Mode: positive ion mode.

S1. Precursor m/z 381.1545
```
189.0910 25.9 [C12H13O2+ (loss of C7H12O6)]
197.0961 25.8 [C14H13O+ (loss of C5H12O7)]
201.0909 31.7 [C13H13O2+ (loss of C6H12O6)]
202.0777 83.3
215.1066 30.8 [C14H15O2+ (loss of C5H10O6)]
229.1224 39.0 [C15H17O2+ (loss of C4H8O6)]
243.1014 35.9 [C15H15O3+ (loss of C4H10O5)]
257.1172 43.1 [C16H17O3+ (loss of C3H8O5)]
261.1119 26.9 [C15H17O4+ (loss of C4H8O4)]
271.0966 27.6 [C16H15O4+ (loss of C3H10O4)]
271.1327 27.0 [C17H19O3+ (loss of C2H6O5)]
275.1278 48.1 [C16H19O4+ (loss of C3H6O4)]
285.1121 43.2 [C17H17O4+ (loss of C2H8O4)]
289.1074 33.4 [C16H17O5+ (loss of C3H8O3)]
303.1228 62.9 [C17H19O5+ (loss of C2H6O3)]
317.1385 47.6 [C18H21O5+ (loss of CH2O2 + H2O)]
321.1337 36.8 [C17H21O6+ (loss of C2H4O2)]
331.1180 35.8 [C18H19O6+ (loss of CH6O2)]
335.1492 37.3 [C18H23O6+ (loss of CH2O2)]
345.1334 34.7 [C19H21O6+ (loss of 2 H2O)]
363.1438 48.9 [C19H23O7+ (loss of H2O)]
381.1533 100.0 [precursor]
```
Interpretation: Ion formula C19H25O8+; adduct and structure open. It comes off at 310 s.

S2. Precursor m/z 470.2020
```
83.0492 18.1 [C5H7O+]
202.0777 100.0
315.1226 21.4
329.1386 18.1 [C19H21O5+ (loss of C3H11NO5)]
357.1334 29.7 [C20H21O6+ (loss of C2H11NO4)]
371.1492 21.5 [C21H23O6+ (loss of CH9NO4)]
375.1079 24.5 [C19H19O8+ (loss of C3H13NO2)]
375.1441 33.3 [C20H23O7+ (loss of C2H9NO3)]
389.1237 22.9 [C20H21O8+ (loss of C2H11NO2)]
389.1597 34.8 [C21H25O7+ (loss of CH7NO3)]
393.1185 19.1 [C19H21O9+ (loss of C3H11NO)]
393.1551 24.8 [C20H25O8+ (loss of C2H7NO2)]
403.1389 29.4 [C21H23O8+ (loss of CH9NO2)]
407.1341 23.7 [C20H23O9+ (loss of C2H9NO)]
407.1699 34.6 [C21H27O8+ (loss of CH5NO2)]
417.1543 37.4 [C22H25O8+ (loss of 2 H2O + NH3)]
421.1495 25.7 [C21H25O9+ (loss of CH7NO)]
435.1292 29.8
435.1650 62.3 [C22H27O9+ (loss of H2O + NH3)]
435.2013 21.3
453.1761 26.1 [C22H29O10+ (loss of NH3)]
470.1953 18.6
```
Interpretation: Likely formula C22H28O10 ([M+NH4]+, ion C22H32NO10+). It comes off at 314 s.

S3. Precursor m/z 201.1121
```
79.0542 1.3
81.0699 10.9 [C6H9+ (loss of C4H8O4)]
91.0542 1.8
95.0855 23.1 [C7H11+ (loss of C3H6O4)]
105.0698 8.0 [C8H9+ (loss of C2H8O4)]
107.0855 3.2
109.0647 6.8 [C7H9O+ (loss of C3H8O3)]
123.0804 100.0
133.0648 5.8 [C9H9O+ (loss of CH8O3)]
141.0910 16.7 [C8H13O2+ (loss of C2H4O2)]
145.0647 1.2
145.1012 2.1
151.0753 50.5 [C9H11O2+ (loss of CH6O2)]
155.1066 20.6 [C9H15O2+ (loss of CH2O2)]
159.0805 1.5
165.0910 5.9 [C10H13O2+ (loss of 2 H2O)]
169.0859 14.6 [C9H13O3+ (loss of CH4O)]
173.0597 1.4
173.0961 2.9
183.1016 53.2 [C10H15O3+ (loss of H2O)]
187.0965 1.3
201.1120 2.5 [precursor]
```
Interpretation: Ion formula C10H17O4+; adduct and structure open. It comes off at 314 s.

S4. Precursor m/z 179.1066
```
43.0178 6.6 [C2H3O+ (loss of C9H12O)]
81.0699 6.4 [C6H9+ (loss of C5H6O2)]
91.0542 14.6 [C7H7+ (loss of C4H8O2)]
93.0698 6.9 [C7H9+ (loss of C4H6O2)]
95.0855 5.6 [C7H11+ (loss of C4H4O2)]
105.0698 28.2 [C8H9+ (loss of C3H6O2)]
107.0855 8.6 [C8H11+ (loss of C3H4O2)]
109.0647 8.5 [C7H9O+ (loss of C4H6O)]
109.1011 9.1 [C8H13+ (loss of C3H2O2)]
119.0855 22.8 [C9H11+ (loss of C2H4O2)]
121.0647 13.6 [C8H9O+ (loss of C3H6O)]
123.0804 7.1
133.0648 6.3 [C9H9O+ (loss of C2H6O)]
133.1012 100.0 [C10H13+ (loss of CH2O2)]
137.0597 6.1 [C8H9O2+ (loss of C3H6)]
137.0961 20.3 [C9H13O+ (loss of C2H2O)]
143.0855 7.2 [C11H11+ (loss of 2 H2O)]
151.0754 9.9 [C9H11O2+ (loss of C2H4)]
151.1117 47.4 [C10H15O+ (loss of CO)]
161.0597 8.9
161.0961 35.6 [C11H13O+ (loss of H2O)]
179.1066 98.0 [precursor]
```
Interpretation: Ion formula C11H15O2+; adduct and structure open. It comes off at 313 s.

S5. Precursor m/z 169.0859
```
43.0178 9.3
67.0542 3.0 [C5H7+ (loss of C4H6O3)]
79.0542 3.5 [C6H7+ (loss of C3H6O3)]
81.0699 34.5 [C6H9+ (loss of C3H4O3)]
85.0648 3.6
91.0542 7.3 [C7H7+ (loss of C2H6O3)]
95.0491 6.4 [C6H7O+ (loss of C3H6O2)]
95.0855 11.3
99.0804 5.1
105.0699 4.6
109.0647 100.0 [C7H9O+ (loss of C2H4O2)]
109.1011 5.5
111.0440 13.4 [C6H7O2+ (loss of C3H6O)]
113.0597 8.6 [C6H9O2+ (loss of C3H4O)]
123.0804 56.9
123.1168 4.3
127.0753 10.9 [C7H11O2+ (loss of C2H2O)]
137.0597 13.6 [C8H9O2+ (loss of CH4O)]
141.0910 11.0
151.0754 13.3 [C9H11O2+ (loss of H2O)]
151.1118 3.0
169.0859 55.8 [precursor]
```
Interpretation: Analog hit: Vanylglycol | COc1cc(C(O)CO)ccc1O | [M+H-H2O]+ | delta +2.0157 | +H2. Ion formula C9H13O3+. The formula is firmer than the structure. It comes off at 316 s.

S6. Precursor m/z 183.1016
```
43.0178 2.9
71.0491 6.3 [C4H7O+ (loss of C6H8O2)]
79.0542 10.8 [C6H7+ (loss of C4H8O3)]
81.0699 5.2 [C6H9+ (loss of C4H6O3)]
91.0542 2.7
95.0491 2.2
95.0855 15.5 [C7H11+ (loss of C3H4O3)]
99.0440 60.3 [C5H7O2+ (loss of C5H8O)]
105.0698 12.6 [C8H9+ (loss of C2H6O3)]
109.0647 9.4 [C7H9O+ (loss of C3H6O2)]
113.9637 2.4
119.0855 8.4 [C9H11+ (loss of CH2O2 + H2O)]
121.0647 2.2
123.0804 100.0
133.0648 5.8 [C9H9O+ (loss of CH6O2)]
137.0961 24.0 [C9H13O+ (loss of CH2O2)]
141.0910 2.2
147.0804 2.4
151.0754 35.8 [C9H11O2+ (loss of CH4O)]
165.0910 36.1 [C10H13O2+ (loss of H2O)]
169.0859 5.9 [C9H13O3+ (loss of CH2)]
183.1016 32.5 [precursor]
```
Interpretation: Ion formula C10H15O3+; adduct and structure open. It comes off at 315 s.

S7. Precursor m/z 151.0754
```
43.0179 1.9
45.0335 1.5
55.0179 1.2
67.0542 4.3 [C5H7+ (loss of C4H4O2)]
79.0542 3.7
81.0699 5.0 [C6H9+ (loss of C3H2O2)]
83.0855 2.5
91.0541 2.2
93.0698 2.8
95.0491 2.4
95.0855 13.8 [C7H11+ (loss of C2O2)]
105.0698 19.1 [C8H9+ (loss of CH2O2)]
107.0491 1.2
107.0854 3.6
109.0647 3.8
109.1011 2.3
123.0440 1.2
123.0804 100.0
123.1167 2.0
133.0648 5.1 [C9H9O+ (loss of H2O)]
141.0909 3.6
151.0753 27.3 [precursor]
```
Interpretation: Ion formula C9H11O2+; adduct and structure open. Possibly an in-source product of S3. It comes off at 316 s.

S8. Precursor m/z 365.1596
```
173.0961 25.2 [C12H13O+ (loss of C7H12O6)]
202.0777 73.5
217.1223 27.8 [C14H17O2+ (loss of C5H8O5)]
227.1066 33.3 [C15H15O2+ (loss of C4H10O5)]
231.1016 26.7 [C14H15O3+ (loss of C5H10O4)]
241.1223 35.5 [C16H17O2+ (loss of C3H8O5)]
245.1172 33.5 [C15H17O3+ (loss of C4H8O4)]
255.1380 26.8 [C17H19O2+ (loss of C2H6O5)]
259.0966 29.9 [C15H15O4+ (loss of C4H10O3)]
259.1328 44.7 [C16H19O3+ (loss of C3H6O4)]
269.1172 31.6 [C17H17O3+ (loss of C2H8O4)]
273.1123 30.6 [C16H17O4+ (loss of C3H8O3)]
273.1485 26.3 [C17H21O3+ (loss of C2H4O4)]
287.1280 45.7 [C17H19O4+ (loss of C2H6O3)]
301.1436 48.7 [C18H21O4+ (loss of CH2O2 + H2O)]
305.1028 25.8 [C16H17O6+ (loss of C3H8O)]
305.1386 35.7 [C17H21O5+ (loss of C2H4O2)]
319.1542 46.8 [C18H23O5+ (loss of CH2O2)]
329.1383 25.3 [C19H21O5+ (loss of 2 H2O)]
333.1334 27.2 [C18H21O6+ (loss of CH4O)]
347.1488 65.7 [C19H23O6+ (loss of H2O)]
365.1587 100.0 [precursor]
```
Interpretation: Likely formula C19H24O7 ([M+H]+, ion C19H25O7+). It comes off at 315 s.

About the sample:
MS platform: Orbitrap Exploris 120
Preparation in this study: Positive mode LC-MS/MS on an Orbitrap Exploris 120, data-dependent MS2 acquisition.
This injection: method: positive mode, MS2, Orbitrap Exploris 120; material: algal extract mixed with marine dissolved organic matter
Title: DOM Interlab LCMS Study - Lab 19
